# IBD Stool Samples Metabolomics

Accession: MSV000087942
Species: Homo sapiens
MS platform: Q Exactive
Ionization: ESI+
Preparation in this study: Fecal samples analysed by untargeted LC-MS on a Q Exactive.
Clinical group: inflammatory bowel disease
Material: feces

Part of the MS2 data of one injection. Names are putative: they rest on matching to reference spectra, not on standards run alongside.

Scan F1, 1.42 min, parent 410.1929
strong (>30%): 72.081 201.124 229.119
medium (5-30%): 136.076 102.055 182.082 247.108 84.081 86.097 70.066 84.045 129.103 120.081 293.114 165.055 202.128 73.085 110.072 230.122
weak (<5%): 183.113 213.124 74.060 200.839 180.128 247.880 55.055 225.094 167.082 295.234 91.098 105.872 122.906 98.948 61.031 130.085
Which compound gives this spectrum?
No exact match. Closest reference: Glu-Val-Phe, CC(C)C(NC(=O)C(N)CCC(=O)O)C(=O)NC(Cc1ccccc1)C(=O)O ([M+H]+ 394.1973), shifted by +15.9949 (+O). That gives C19H27N3O7 ([M+H]+). Treat the relationship as a lead only.
Assigned peaks: 229.119: C10H17N2O4+ | 213.124: C10H17N2O3+ | 201.124: C9H17N2O3+ | 183.113: C9H15N2O2+ | 182.082: C9H12NO3+ | 165.055: C9H9O3+ | 136.076: C8H10NO+ | 129.103: C6H13N2O+ | 120.081: C8H10N+ | 110.072: C5H8N3+ | 102.055: C4H8NO2+ | 86.097: C5H12N+ | 84.081: C5H10N+ | 84.045: C4H6NO+ | 74.060: C3H8NO+ | 72.081: C4H10N+ | 70.066: C4H8N+ | 55.055: C4H7+

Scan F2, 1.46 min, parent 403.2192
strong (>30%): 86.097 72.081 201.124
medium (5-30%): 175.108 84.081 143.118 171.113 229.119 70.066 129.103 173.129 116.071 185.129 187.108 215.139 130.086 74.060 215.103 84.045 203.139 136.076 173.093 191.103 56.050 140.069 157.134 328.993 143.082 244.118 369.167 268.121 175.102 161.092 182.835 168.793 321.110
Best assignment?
Ion C17H31N4O7+, likely [M+H]+ of C17H30N4O7; structure open. Likely class: Polypeptides. Confidence 0.95.
Assigned peaks: 244.118: C11H18NO5+ | 229.119: C10H17N2O4+ | 215.139: C10H19N2O3+ | 215.103: C9H15N2O4+ | 203.139: C9H19N2O3+ | 201.124: C9H17N2O3+ | 191.103: C7H15N2O4+ | 187.108: C8H15N2O3+ | 185.129: C9H17N2O2+ | 175.108: C7H15N2O3+ | 173.129: C8H17N2O2+ | 173.093: C7H13N2O3+ | 171.113: C8H15N2O2+ | 161.092: C6H13N2O3+ | 157.134: C8H17N2O+ | 143.118: C7H15N2O+ | 143.082: C6H11N2O2+ | 136.076: C8H10NO+ | 130.086: C6H12NO2+ | 129.103: C6H13N2O+ | 116.071: C5H10NO2+ | 86.097: C5H12N+ | 84.081: C5H10N+ | 84.045: C4H6NO+ | 74.060: C3H8NO+ | 72.081: C4H10N+ | 70.066: C4H8N+ | 56.050: C3H6N+

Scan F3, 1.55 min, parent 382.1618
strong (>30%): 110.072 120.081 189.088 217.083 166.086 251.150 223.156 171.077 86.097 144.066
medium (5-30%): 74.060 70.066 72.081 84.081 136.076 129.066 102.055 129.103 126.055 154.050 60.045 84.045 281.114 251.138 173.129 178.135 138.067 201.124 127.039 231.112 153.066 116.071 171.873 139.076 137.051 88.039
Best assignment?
Ion C17H24N3O7+, likely [M+H]+ of C17H23N3O7; structure open. Confidence 0.95.
Assigned peaks: 281.114: C13H17N2O5+ | 231.112: C13H15N2O2+ | 217.083: C8H13N2O5+ | 201.124: C9H17N2O3+ | 189.088: C7H13N2O4+ | 178.135: C10H16N3+ | 173.129: C8H17N2O2+ | 171.077: C7H11N2O3+ | 166.086: C9H12NO2+ | 154.050: C7H8NO3+ | 153.066: C7H9N2O2+ | 144.066: C6H10NO3+ | 139.076: C8H11O2+ | 138.067: C6H8N3O+ | 136.076: C8H10NO+ | 129.103: C6H13N2O+ | 129.066: C5H9N2O2+ | 127.039: C6H7O3+ | 126.055: C6H8NO2+ | 120.081: C8H10N+ | 116.071: C5H10NO2+ | 110.072: C5H8N3+ | 102.055: C4H8NO2+ | 88.039: C3H6NO2+ | 86.097: C5H12N+ | 84.081: C5H10N+ | 84.045: C4H6NO+ | 74.060: C3H8NO+ | 72.081: C4H10N+ | 70.066: C4H8N+ | 60.045: C2H6NO+
Ranked candidates for C17H23N3O7 [M+H]+: Asp-Thr-Phe, CC(O)C(NC(=O)C(N)CC(=O)O)C(=O)NC(Cc1ccccc1)C(=O)O (0.09) | Ser-Glu-Phe, NC(CO)C(=O)NC(CCC(=O)O)C(=O)NC(Cc1ccccc1)C(=O)O (0.07) | Glu-Ser-Phe, NC(CCC(=O)O)C(=O)NC(CO)C(=O)NC(Cc1ccccc1)C(=O)O (0.04) | not listed (0.80)

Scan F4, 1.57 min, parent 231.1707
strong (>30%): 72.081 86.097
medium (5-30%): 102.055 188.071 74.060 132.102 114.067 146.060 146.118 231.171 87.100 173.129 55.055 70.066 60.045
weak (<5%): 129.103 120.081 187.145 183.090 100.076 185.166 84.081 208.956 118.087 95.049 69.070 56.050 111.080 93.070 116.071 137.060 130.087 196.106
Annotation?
C11H22N2O3, [M+H]+: ValylIsoleucine or an isomer (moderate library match). CCC(C)C(NC(=O)C(N)C(C)C)C(=O)O Ambiguous: Leucylvaline (CC(C)CC(N)C(=O)NC(C(=O)O)C(C)C) fits too. Class: Carboxylic acids and derivatives.
Assigned peaks: 231.171: C11H23N2O3+ (precursor) | 185.166: C10H21N2O+ (CH2O2 lost) | 132.102: C6H14NO2+ (C5H9NO lost) | 129.103: C6H13N2O+ | 86.097: C5H12N+ | 84.081: C5H10N+ | 74.060: C3H8NO+ | 72.081: C4H10N+ | 70.066: C4H8N+ | 55.055: C4H7+

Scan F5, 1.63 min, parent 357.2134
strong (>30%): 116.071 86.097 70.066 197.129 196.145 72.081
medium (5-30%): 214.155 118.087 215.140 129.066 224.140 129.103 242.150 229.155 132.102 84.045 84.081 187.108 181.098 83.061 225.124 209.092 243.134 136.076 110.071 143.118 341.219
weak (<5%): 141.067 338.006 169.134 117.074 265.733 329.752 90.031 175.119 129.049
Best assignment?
Ion C16H29N4O5+, likely [M+H]+ of C16H28N4O5; structure open. Likely class: Carboxylic acids and derivatives. Confidence 0.97.
Assigned peaks: 243.134: C11H19N2O4+ | 242.150: C11H20N3O3+ | 229.155: C11H21N2O3+ | 225.124: C11H17N2O3+ | 224.140: C11H18N3O2+ | 215.140: C10H19N2O3+ | 214.155: C10H20N3O2+ | 209.092: C10H13N2O3+ | 197.129: C10H17N2O2+ | 196.145: C10H18N3O+ | 187.108: C8H15N2O3+ | 181.098: C9H13N2O2+ | 169.134: C9H17N2O+ | 143.118: C7H15N2O+ | 136.076: C8H10NO+ | 132.102: C6H14NO2+ | 129.103: C6H13N2O+ | 129.066: C5H9N2O2+ | 118.087: C5H12NO2+ | 116.071: C5H10NO2+ | 110.071: C5H8N3+ | 86.097: C5H12N+ | 84.081: C5H10N+ | 84.045: C4H6NO+ | 83.061: C4H7N2+ | 72.081: C4H10N+ | 70.066: C4H8N+
Ranked candidates for C16H28N4O5 [M+H]+: Gln-Ile-Pro, CCC(C)C(NC(=O)C(N)CCC(N)=O)C(=O)N1CCCC1C(=O)O (0.12) | Gln-Leu-Pro, CC(C)CC(NC(=O)C(N)CCC(N)=O)C(=O)N1CCCC1C(=O)O (0.08) | not listed (0.80)

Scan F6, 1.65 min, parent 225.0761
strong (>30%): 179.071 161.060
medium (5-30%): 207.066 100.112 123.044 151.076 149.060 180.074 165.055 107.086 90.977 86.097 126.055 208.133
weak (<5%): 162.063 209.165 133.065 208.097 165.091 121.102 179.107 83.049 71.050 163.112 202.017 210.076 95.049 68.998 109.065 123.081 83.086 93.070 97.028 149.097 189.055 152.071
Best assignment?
Ion C11H13O5+, likely [M+H]+ of C11H12O5; structure open. Confidence 0.95.
Assigned peaks: 207.066: C11H11O4+ (H2O lost) | 179.071: C10H11O3+ (CH2O2 lost) | 165.055: C9H9O3+ (C2H4O2 lost) | 161.060: C10H9O2+ (CH2O2 + H2O lost) | 151.076: C9H11O2+ (C2H2O3 lost) | 149.060: C9H9O2+ (C2H4O3 lost) | 133.065: C9H9O+ (C2H4O4 lost) | 123.044: C7H7O2+ | 107.086: C8H11+

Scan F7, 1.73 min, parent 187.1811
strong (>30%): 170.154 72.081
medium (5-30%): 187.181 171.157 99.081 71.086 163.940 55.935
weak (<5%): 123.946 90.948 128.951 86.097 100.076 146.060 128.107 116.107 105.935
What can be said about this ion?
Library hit: putrescine-C6:0; C10H22N2O; [M+H]+; C(=O)(CCCCC)NCCCCN.
Assigned peaks: 187.181: C10H23N2O+ (precursor) | 170.154: C10H20NO+ (NH3 lost) | 128.107: C7H14NO+ (*CNC(=O)CCCCC) | 116.107: C6H14NO+ (*NC(=O)CCCCC) | 99.081: C6H11O+ (*C(=O)CCCCC) | 72.081: C4H10N+ (*CCCCN) | 71.086: C5H11+ (*CCCCC)

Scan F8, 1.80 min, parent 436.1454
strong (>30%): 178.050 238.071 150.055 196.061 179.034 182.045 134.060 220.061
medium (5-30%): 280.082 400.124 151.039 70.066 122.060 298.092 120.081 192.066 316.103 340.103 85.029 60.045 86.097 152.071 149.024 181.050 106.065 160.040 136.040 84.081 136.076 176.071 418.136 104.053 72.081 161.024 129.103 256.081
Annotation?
Ion formula C17H26NO12+; adduct and structure open. Confidence 1.00.
Assigned peaks: 418.136: C17H24NO11+ (H2O lost) | 400.124: C17H22NO10+ (2 H2O lost) | 340.103: C15H18NO8+ (C2H8O4 lost) | 316.103: C13H18NO8+ | 298.092: C13H16NO7+ | 238.071: C11H12NO5+ | 220.061: C11H10NO4+ | 196.061: C9H10NO4+ | 192.066: C10H10NO3+ | 182.045: C8H8NO4+ | 181.050: C9H9O4+ | 179.034: C9H7O4+ | 178.050: C9H8NO3+ | 176.071: C10H10NO2+ | 161.024: C9H5O3+ | 160.040: C9H6NO2+ | 152.071: C8H10NO2+ | 151.039: C8H7O3+ | 150.055: C8H8NO2+ | 149.024: C8H5O3+ | 136.076: C8H10NO+ | 136.040: C7H6NO2+ | 134.060: C8H8NO+ | 122.060: C7H8NO+ | 120.081: C8H10N+ | 106.065: C7H8N+ | 86.097: C5H12N+ | 85.029: C4H5O2+ | 84.081: C5H10N+ | 72.081: C4H10N+ | 70.066: C4H8N+ | 60.045: C2H6NO+

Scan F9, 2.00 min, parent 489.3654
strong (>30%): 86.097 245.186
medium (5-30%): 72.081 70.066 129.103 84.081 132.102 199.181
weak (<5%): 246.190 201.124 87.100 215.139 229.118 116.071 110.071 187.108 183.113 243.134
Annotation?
Ion formula C24H49N4O6+; adduct and structure open. Likely class: Carboxylic acids and derivatives. Confidence 0.98.
Assigned peaks: 245.186: C12H25N2O3+ | 201.124: C9H17N2O3+ | 199.181: C11H23N2O+ | 132.102: C6H14NO2+ | 129.103: C6H13N2O+ | 86.097: C5H12N+ | 84.081: C5H10N+ | 72.081: C4H10N+ | 70.066: C4H8N+
Ranked candidates for C12H24N2O3 [2M+H]+: H-Leu-Ile-OH, CCC(C)C(NC(=O)C(N)CC(C)C)C(=O)O (0.27) | Leucylleucine, CC(C)CC(N)C(=O)NC(CC(C)C)C(=O)O (0.13) | Isoleucylisoleucine, CCC(C)C(N)C(=O)NC(C(=O)O)C(C)CC (0.11) | H-Ile-Leu-OH, CCC(C)C(N)C(=O)NC(CC(C)C)C(=O)O (0.09) | not listed (0.40)

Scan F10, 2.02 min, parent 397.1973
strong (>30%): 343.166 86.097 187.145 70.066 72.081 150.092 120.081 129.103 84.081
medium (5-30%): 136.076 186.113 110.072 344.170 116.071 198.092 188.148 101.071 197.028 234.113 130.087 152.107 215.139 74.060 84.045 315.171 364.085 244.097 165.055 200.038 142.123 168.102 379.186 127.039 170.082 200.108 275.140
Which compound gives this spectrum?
Ion C19H29N2O7+; neutral C19H28N2O7, RDBE 7; structure open.
Assigned peaks: 343.166: C19H23N2O4+ (3 H2O lost) | 315.171: C18H23N2O3+ (CH6O4 lost) | 275.140: C15H19N2O3+ | 234.113: C13H16NO3+ | 215.139: C10H19N2O3+ | 200.108: C13H14NO+ | 198.092: C13H12NO+ | 187.145: C9H19N2O2+ | 186.113: C9H16NO3+ | 170.082: C8H12NO3+ | 168.102: C9H14NO2+ | 165.055: C9H9O3+ | 152.107: C9H14NO+ | 150.092: C9H12NO+ | 142.123: C8H16NO+ | 136.076: C8H10NO+ | 130.087: C6H12NO2+ | 129.103: C6H13N2O+ | 127.039: C6H7O3+ | 120.081: C8H10N+ | 116.071: C5H10NO2+ | 101.071: C4H9N2O+ | 86.097: C5H12N+ | 84.081: C5H10N+ | 84.045: C4H6NO+ | 74.060: C3H8NO+ | 72.081: C4H10N+ | 70.066: C4H8N+

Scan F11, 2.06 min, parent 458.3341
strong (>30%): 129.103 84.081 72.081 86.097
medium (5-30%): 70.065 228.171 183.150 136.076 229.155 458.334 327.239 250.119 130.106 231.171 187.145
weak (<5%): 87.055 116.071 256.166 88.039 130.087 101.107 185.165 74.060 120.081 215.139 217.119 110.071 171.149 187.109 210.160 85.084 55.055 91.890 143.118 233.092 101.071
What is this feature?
Ion C22H44N5O5+, likely [M+H]+ of C22H43N5O5; structure open. Confidence 0.97.
Assigned peaks: 458.334: C22H44N5O5+ (precursor) | 327.239: C16H31N4O3+ | 256.166: C12H22N3O3+ | 250.119: C12H16N3O3+ | 231.171: C11H23N2O3+ | 229.155: C11H21N2O3+ | 228.171: C11H22N3O2+ | 187.145: C9H19N2O2+ | 183.150: C10H19N2O+ | 136.076: C8H10NO+ | 129.103: C6H13N2O+ | 116.071: C5H10NO2+ | 88.039: C3H6NO2+ | 87.055: C3H7N2O+ | 86.097: C5H12N+ | 84.081: C5H10N+ | 72.081: C4H10N+ | 70.065: C4H8N+
Ranked candidates for C22H43N5O5 [M+H]+: CC(C)CC(NC(=O)C(NC(=O)C(NC(=O)C(N)CCCCN)C(C)C)C(C)C)C(=O)O (in silico) (0.06) | CCC(C)C(NC(=O)C(NC(=O)C(NC(=O)C(N)CCCCN)C(C)C)C(C)C)C(=O)O (in silico) (0.05) | not listed (0.89)

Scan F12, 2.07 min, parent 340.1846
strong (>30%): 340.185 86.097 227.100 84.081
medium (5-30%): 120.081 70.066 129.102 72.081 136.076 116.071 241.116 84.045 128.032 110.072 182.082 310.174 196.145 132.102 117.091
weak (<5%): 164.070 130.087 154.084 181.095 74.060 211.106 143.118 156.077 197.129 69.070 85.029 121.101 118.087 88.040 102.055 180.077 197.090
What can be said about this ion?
Ion C14H27N3NaO5+, likely [M+Na]+ of C14H27N3O5; structure open. Confidence 0.91.
Assigned peaks: 340.185: C14H27N3NaO5+ (precursor) | 310.174: C13H25N3NaO4+ (CH2O lost) | 241.116: C9H18N2NaO4+ (C5H9NO lost) | 227.100: C8H16N2NaO4+ | 211.106: C8H16N2NaO3+ | 197.129: C10H17N2O2+ | 197.090: C7H14N2NaO3+ | 196.145: C10H18N3O+ | 182.082: C9H12NO3+ | 181.095: C7H14N2NaO2+ | 180.077: C8H10N3O2+ | 164.070: C9H10NO2+ | 156.077: C6H10N3O2+ | 154.084: C6H13NNaO2+ | 143.118: C7H15N2O+ | 136.076: C8H10NO+ | 132.102: C6H14NO2+ | 130.087: C6H12NO2+ | 129.102: C6H13N2O+ | 128.032: C3H7NNaO3+ | 121.101: C9H13+ | 120.081: C8H10N+ | 118.087: C5H12NO2+ | 117.091: C6H13O2+ | 116.071: C5H10NO2+ | 110.072: C5H8N3+ | 102.055: C4H8NO2+ | 88.040: C3H6NO2+ | 86.097: C5H12N+ | 85.029: C4H5O2+ | 84.081: C5H10N+ | 84.045: C4H6NO+ | 74.060: C3H8NO+ | 72.081: C4H10N+ | 70.066: C4H8N+ | 69.070: C5H9+
